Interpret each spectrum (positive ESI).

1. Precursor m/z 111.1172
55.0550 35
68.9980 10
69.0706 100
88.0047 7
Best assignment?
Fragments: 69.0706 C5H9+, 55.0550 C4H7+. Composition C8H15+; not identified further. Confidence 1.00. Elutes at 673 s.

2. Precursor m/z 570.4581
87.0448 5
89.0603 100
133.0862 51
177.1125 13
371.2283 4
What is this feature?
Fragments: 177.1125 C8H17O4+, 133.0862 C6H13O3+, 89.0603 C4H9O2+, 87.0448 C4H7O2+. C29H64NO9+; most likely C29H60O9 as [M+NH4]+. No structure assigned. Class: Organooxygen compounds. Confidence 0.95. Elutes at 674 s.
Possible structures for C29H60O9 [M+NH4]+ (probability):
- CCCCCCCCCCCC(C)OCCOCCOCCOCCOCCOCCOCCOCCO (26%)
- CCCCCCCCCCCCCOCCOCCOCCOCCOCCOCCOCCOCCO (14%)
- CCCCCCCCCCC(CC)OCCOCCOCCOCCOCCOCCOCCOCCO (in silico) (4%)
- CCCCCCC(CCCCCC)OCCOCCOCCOCCOCCOCCOCCOCCO (in silico) (3%)
- something else (53%)

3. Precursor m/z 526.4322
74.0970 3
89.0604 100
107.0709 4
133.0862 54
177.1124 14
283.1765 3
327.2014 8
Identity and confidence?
C27H60NO8+; most likely C27H56O8 as [M+NH4]+. No structure assigned. Class: Organooxygen compounds. Confidence 0.98. Elutes at 674 s.
Possible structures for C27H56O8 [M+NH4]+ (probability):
- CCCCCCCCCCCCCOCCOCCOCCOCCOCCOCCOCCO (19%)
- CCCCCCCCCCCC(C)OCCOCCOCCOCCOCCOCCOCCO (in silico) (10%)
- something else (71%)

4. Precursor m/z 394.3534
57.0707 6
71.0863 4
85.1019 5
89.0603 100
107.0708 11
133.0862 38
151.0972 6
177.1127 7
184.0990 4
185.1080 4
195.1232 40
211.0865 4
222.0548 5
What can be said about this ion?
C21H48NO5+; most likely C21H44O5 as [M+NH4]+. No structure assigned. Class: Organooxygen compounds. Confidence 0.96. Elutes at 679 s.
Possible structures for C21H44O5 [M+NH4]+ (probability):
- 2-[2-[2-(2-tridecoxyethoxy)ethoxy]ethoxy]ethanol, CCCCCCCCCCCCCOCCOCCOCCOCCO (13%)
- 2-[2-[2-(2-tridecan-7-yloxyethoxy)ethoxy]ethoxy]ethanol, CCCCCCC(CCCCCC)OCCOCCOCCOCCO (6%)
- CCCCCCCCCCCC(C)OCCOCCOCCOCCO (in silico) (4%)
- something else (77%)

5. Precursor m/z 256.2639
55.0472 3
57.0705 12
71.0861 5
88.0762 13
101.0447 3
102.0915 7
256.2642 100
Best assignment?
C16H34NO+; most likely C16H33NO as [M+H]+. No structure assigned. Confidence 0.95. Elutes at 687 s.
Possible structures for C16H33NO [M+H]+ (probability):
- Palmitamide, CCCCCCCCCCCCCCCC(N)=O (21%)
- 4-Dodecylmorpholine, CCCCCCCCCCCCN1CCOCC1 (4%)
- something else (75%)

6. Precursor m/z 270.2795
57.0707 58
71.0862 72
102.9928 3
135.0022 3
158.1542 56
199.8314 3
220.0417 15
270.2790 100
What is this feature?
Assigned ions: 158.1542 C9H20NO+, 71.0862 C5H11+, 57.0707 C4H9+. C17H36NO+; most likely C17H35NO as [M+H]+. No structure assigned. Confidence 0.97. Elutes at 693 s.
Possible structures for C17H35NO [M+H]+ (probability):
- N,N-bis(2-ethylhexyl)formamide, CCCCC(CC)CN(C=O)CC(CC)CCCC (15%)
- N,N-dioctylformamide, CCCCCCCCN(C=O)CCCCCCCC (6%)
- N-octylnonanamide, CCCCCCCCNC(=O)CCCCCCCC (4%)
- something else (75%)

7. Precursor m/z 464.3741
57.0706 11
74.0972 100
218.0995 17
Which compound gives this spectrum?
Assigned ions: 74.0972 C4H12N+, 57.0706 C4H9+. Composition C28H50NO4+; not identified further. Confidence 0.91. Elutes at 784 s.

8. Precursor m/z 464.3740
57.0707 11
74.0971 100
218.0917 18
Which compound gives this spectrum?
Assigned ions: 74.0971 C4H12N+, 57.0707 C4H9+. Composition C28H50NO4+; not identified further. Confidence 0.90. Elutes at 836 s.

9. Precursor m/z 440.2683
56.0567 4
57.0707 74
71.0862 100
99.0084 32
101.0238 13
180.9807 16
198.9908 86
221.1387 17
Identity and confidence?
Assigned ions: 198.9908 C4H7O7S+, 71.0862 C5H11+. C20H38O7S, seen as [M+NH4]+. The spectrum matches Docusate, OS(=O)(=O)C(CC(=O)OCC(CC)CCCC)C(=O)OCC(CC)CCCC (MSI level 2). Class: Lipids and lipid-like molecules / Fatty Acyls. Elutes at 875 s.

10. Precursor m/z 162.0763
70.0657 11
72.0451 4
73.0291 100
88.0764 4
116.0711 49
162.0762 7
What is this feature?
Main product ions: 116.0711 C5H10NO2+, 88.0764 C4H10NO+, 73.0291 C3H5O2+, 70.0657 C4H8N+. Composition C6H12NO4+; not identified further. Confidence 0.99. Elutes at 877 s.

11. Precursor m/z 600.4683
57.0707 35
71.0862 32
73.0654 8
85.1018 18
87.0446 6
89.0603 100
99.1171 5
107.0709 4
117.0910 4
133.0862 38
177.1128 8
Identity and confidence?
Fragment formulas: 133.0862 C6H13O3+, 89.0603 C4H9O2+. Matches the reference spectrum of Polidocanol. Formula C30H62O10, ion [M+NH4]+, structure CCCCCCCCCCCCOCCOCCOCCOCCOCCOCCOCCOCCOCCO. The spectrum does not place double bonds or branches. Compound class: Organic oxygen compounds > Organooxygen compounds. Elutes at 878 s.

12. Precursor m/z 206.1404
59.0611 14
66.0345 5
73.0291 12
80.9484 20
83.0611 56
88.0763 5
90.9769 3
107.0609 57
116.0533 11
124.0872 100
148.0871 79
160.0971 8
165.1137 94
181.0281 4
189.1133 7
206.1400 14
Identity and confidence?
Composition C10H16N5+; not identified further. Confidence 1.00. Elutes at 880 s.

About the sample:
Instrument: Q Exactive HF
Sample metadata: run type: pooled QC
Dataset: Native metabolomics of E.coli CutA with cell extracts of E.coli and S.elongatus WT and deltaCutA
